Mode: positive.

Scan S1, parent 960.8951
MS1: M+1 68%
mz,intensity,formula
109.101,284,C8H13+
111.117,111,C8H15+
121.101,137,C9H13+
123.116,131,C9H15+
135.117,140,C10H15+
265.252,136,C18H33O+
589.518,167,C38H69O4+
603.534,429,C39H71O4+
617.550,645,C40H73O4+
647.597,768,C42H79O4+
659.596,105,C43H79O4+
661.612,999,C43H81O4+
662.617,154,
675.627,286,C44H83O4+
Annotation: Lipid: TG 58:2 (C61H114O6, [M+NH4]+). tR 1301 s. Collision energy 30.

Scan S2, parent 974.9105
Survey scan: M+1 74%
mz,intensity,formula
109.101,200,C8H13+
111.116,95,C8H15+
121.101,98,C9H13+
265.253,133,C18H33O+
589.519,153,C38H69O4+
603.534,345,C39H71O4+
617.549,348,C40H73O4+
631.568,140,
647.596,172,C42H79O4+
661.613,296,C43H81O4+
675.628,999,C44H83O4+
676.632,162,
677.643,100,C44H85O4+
689.645,165,
Annotation: triacylglycerol; TG 59:2; C62H116O6; [M+NH4]+. tR 1303 s. Collision energy 30.

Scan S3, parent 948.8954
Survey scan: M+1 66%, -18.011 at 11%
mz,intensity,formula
109.101,407,C8H13+
111.117,201,C8H15+
123.117,261,C9H15+
577.516,255,
591.534,999,C38H71O4+
605.551,858,C39H73O4+
619.566,402,C40H75O4+
633.582,194,
635.598,748,
647.597,972,C42H79O4+
649.612,819,C42H81O4+
661.613,645,C43H81O4+
663.628,714,C43H83O4+
675.625,288,C44H83O4+
Annotation: Level 3: TG 57:1 | C60H114O6 | [M+NH4]+. tR 1307 s. Collision energy 30.

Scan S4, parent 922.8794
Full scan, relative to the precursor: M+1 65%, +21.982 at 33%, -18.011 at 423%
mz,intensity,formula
97.101,205,C7H13+
109.101,370,C8H13+
111.117,161,C8H15+
360.090,127,
565.521,647,
579.535,371,C37H71O4+
593.551,388,
607.566,315,C39H75O4+
621.579,999,C40H77O4+
622.588,196,
635.600,817,
649.615,790,
663.628,201,C43H83O4+
689.047,122,
Annotation: [M+NH4]+ of TG 55:0, C58H112O6 (rule-based lipid annotation). tR 1307 s. Collision energy 30.

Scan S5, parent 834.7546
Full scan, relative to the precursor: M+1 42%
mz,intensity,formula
95.086,282,C7H11+
549.488,999,C35H65O4+
550.552,350,
575.509,426,
Annotation: Ion C52H100NO6+, likely [M+NH4]+ of C52H96O6; structure open. Class: Glycerolipids. (p = 0.94). tR 1311 s. Collision energy 30.

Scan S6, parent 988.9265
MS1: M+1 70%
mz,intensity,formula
109.101,361,C8H13+
111.117,159,C8H15+
121.101,173,C9H13+
123.117,213,C9H15+
135.116,191,C10H15+
575.503,291,C37H67O4+
589.519,354,C38H69O4+
603.534,270,C39H71O4+
617.550,542,C40H73O4+
631.568,344,
675.628,999,C44H83O4+
689.644,830,C45H85O4+
691.658,143,C45H87O4+
703.660,913,C46H87O4+
Annotation: Level 3: TG 60:2 | C63H118O6 | [M+NH4]+. tR 1312 s. Collision energy 30.

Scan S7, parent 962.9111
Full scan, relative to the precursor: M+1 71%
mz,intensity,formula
109.101,366,C8H13+
111.117,216,C8H15+
123.116,244,C9H15+
577.522,262,
605.550,999,C39H73O4+
619.564,314,C40H75O4+
633.586,313,
647.601,235,
649.612,627,C42H81O4+
661.613,670,C43H81O4+
663.627,553,C43H83O4+
675.626,394,C44H83O4+
677.643,577,C44H85O4+
689.639,189,
Annotation: Lipid: TG 58:1 (C61H116O6, [M+NH4]+). Only the total of carbons and double bonds is known. tR 1313 s. Collision energy 30.

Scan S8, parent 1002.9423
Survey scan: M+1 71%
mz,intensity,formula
109.101,302,C8H13+
111.117,148,C8H15+
121.101,180,C9H13+
123.117,158,C9H15+
135.117,179,C10H15+
575.503,344,C37H67O4+
589.519,584,C38H69O4+
603.534,211,C39H71O4+
617.550,463,C40H73O4+
645.582,154,C42H77O4+
689.644,612,C45H85O4+
703.659,999,C46H87O4+
717.675,966,C47H89O4+
718.679,143,
Annotation: [M+NH4]+ of TG 61:2, C64H120O6 (rule-based lipid annotation). Sum composition; the individual chains are not resolved. tR 1315 s. Collision energy 30.

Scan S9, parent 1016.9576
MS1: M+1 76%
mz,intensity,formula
109.101,198,C8H13+
111.117,88,C8H15+
121.101,105,C9H13+
123.117,85,C9H15+
265.253,131,
589.519,732,C38H69O4+
590.524,101,
603.535,226,
617.556,92,
703.658,181,C46H87O4+
717.675,999,C47H89O4+
718.683,141,
731.691,698,C48H91O4+
732.693,106,
Annotation: Level 3: TG 62:2 | C65H122O6 | [M+NH4]+. Only the total of carbons and double bonds is known. tR 1319 s. Collision energy 30.

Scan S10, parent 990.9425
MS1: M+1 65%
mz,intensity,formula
109.101,523,C8H13+
123.117,395,C9H15+
577.519,864,C37H69O4+
591.539,285,
605.551,633,
633.584,621,
647.598,293,C42H79O4+
661.616,574,
677.646,598,
689.644,499,C45H85O4+
691.659,637,C45H87O4+
703.657,385,C46H87O4+
705.673,999,C46H89O4+
717.675,366,C47H89O4+
Annotation: Level 3: TG 60:1 | C63H120O6 | [M+NH4]+. tR 1323 s. Collision energy 30.

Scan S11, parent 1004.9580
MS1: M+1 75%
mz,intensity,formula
109.101,565,C8H13+
549.487,240,
577.518,999,C37H69O4+
591.539,482,
605.550,347,C39H73O4+
647.599,611,
661.615,491,
691.663,364,
703.665,372,
705.675,886,C46H89O4+
717.678,626,
719.693,765,
731.684,246,
745.705,417,C49H93O4+
Annotation: Level 3: TG 61:1 | C64H122O6 | [M+NH4]+. Only the total of carbons and double bonds is known. tR 1326 s. Collision energy 30.

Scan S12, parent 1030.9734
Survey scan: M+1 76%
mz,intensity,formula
109.101,241,C8H13+
111.117,109,C8H15+
121.101,148,C9H13+
123.117,112,C9H15+
135.117,166,C10H15+
149.132,91,C11H17+
575.503,269,C37H67O4+
603.535,542,C39H71O4+
617.550,524,C40H73O4+
717.675,999,C47H89O4+
718.678,135,
731.691,422,C48H91O4+
745.706,958,C49H93O4+
746.710,134,
Annotation: Ion C66H128NO6+, likely [M+NH4]+ of C66H124O6; structure open. Class: Glycerolipids. (p = 0.98). tR 1328 s. Collision energy 30.

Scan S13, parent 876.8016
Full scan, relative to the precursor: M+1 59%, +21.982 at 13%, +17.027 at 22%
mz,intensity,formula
95.085,235,C7H11+
325.081,232,
383.182,234,
522.398,250,
563.504,447,C36H67O4+
577.518,999,C37H69O4+
589.516,426,
591.535,967,
617.549,297,C40H73O4+
Annotation: triacylglycerol; TG 52:2; C55H102O6; [M+NH4]+. tR 1329 s. Collision energy 30.

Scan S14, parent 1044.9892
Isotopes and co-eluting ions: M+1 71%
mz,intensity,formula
109.101,232,C8H13+
111.117,109,C8H15+
121.101,122,C9H13+
123.117,103,C9H15+
135.117,123,C10H15+
265.252,126,C18H33O+
589.519,390,C38H69O4+
617.550,837,C40H73O4+
618.555,85,
731.691,824,C48H91O4+
732.696,102,
745.706,999,C49H93O4+
746.709,126,
759.722,390,C50H95O4+
Annotation: Ion C67H130NO6+, likely [M+NH4]+ of C67H126O6; structure open. Class: Glycerolipids. (p = 0.99). tR 1330 s. Collision energy 30.

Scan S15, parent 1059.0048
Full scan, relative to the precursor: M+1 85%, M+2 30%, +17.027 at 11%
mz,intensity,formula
111.117,138,C8H15+
181.912,103,
603.531,504,
631.572,117,
759.723,999,C50H95O4+
760.714,227,C49H94NO4+
Annotation: The ion is C68H132NO6+. Class: Glycerolipids. (p = 0.98). tR 1331 s. Collision energy 30.

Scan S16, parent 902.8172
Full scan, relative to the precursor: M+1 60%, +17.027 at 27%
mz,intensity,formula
95.085,218,C7H11+
109.102,190,C8H13+
121.101,202,C9H13+
121.886,134,
148.917,141,
181.895,142,
204.767,140,
265.252,202,C18H33O+
320.656,148,
507.766,139,
589.516,753,
603.534,999,C39H71O4+
617.551,609,
693.005,170,
Annotation: [M+NH4]+ of TG 54:3, C57H104O6 (rule-based lipid annotation). tR 1340 s. Collision energy 30.

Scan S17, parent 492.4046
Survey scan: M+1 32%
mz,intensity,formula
60.081,20,
88.112,22,
102.127,999,C6H16N+
103.131,28,
Annotation: Ion formula probably C30H54NO4+. (p = 0.65). tR 1350 s. Collision energy 30.

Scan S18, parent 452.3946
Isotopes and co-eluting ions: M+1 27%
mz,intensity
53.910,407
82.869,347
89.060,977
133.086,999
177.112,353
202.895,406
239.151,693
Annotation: Ion C24H54NO6+, likely [M+NH4]+ of C24H50O6; structure open. Class: Organooxygen compounds. (p = 0.94). tR 1365 s. Collision energy 30.
Candidates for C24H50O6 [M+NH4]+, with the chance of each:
  CCCCCCCCCCCCCCOCCOCCOCCOCCOCCO (0.30)
  CCCCCCCCCCCCC(C)OCCOCCOCCOCCOCCO (in silico) (0.06)
  CCCCCCCCCCCC(CC)OCCOCCOCCOCCOCCO (in silico) (0.03)
  none of these (0.61)

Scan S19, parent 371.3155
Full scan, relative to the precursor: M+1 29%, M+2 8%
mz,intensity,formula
50.923,297,
57.070,391,C4H9+
111.044,601,C6H7O2+
129.055,999,C6H9O3+
212.833,328,
303.971,332,
316.075,349,
321.273,364,
Annotation: The ion is C22H43O4+. (p = 0.93). tR 1371 s. Collision energy 30.

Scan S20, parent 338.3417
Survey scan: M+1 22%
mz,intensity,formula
102.127,235,C6H16N+
104.993,210,
256.263,497,C16H34NO+ (loss of C6H10)
338.340,999,C22H44NO+ (precursor)
Annotation: The ion is C22H44NO+. (p = 0.95). tR 1378 s. Collision energy 30.

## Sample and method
Mass spectrometer: Thermo Orbitrap ID-X Tribrid
Sample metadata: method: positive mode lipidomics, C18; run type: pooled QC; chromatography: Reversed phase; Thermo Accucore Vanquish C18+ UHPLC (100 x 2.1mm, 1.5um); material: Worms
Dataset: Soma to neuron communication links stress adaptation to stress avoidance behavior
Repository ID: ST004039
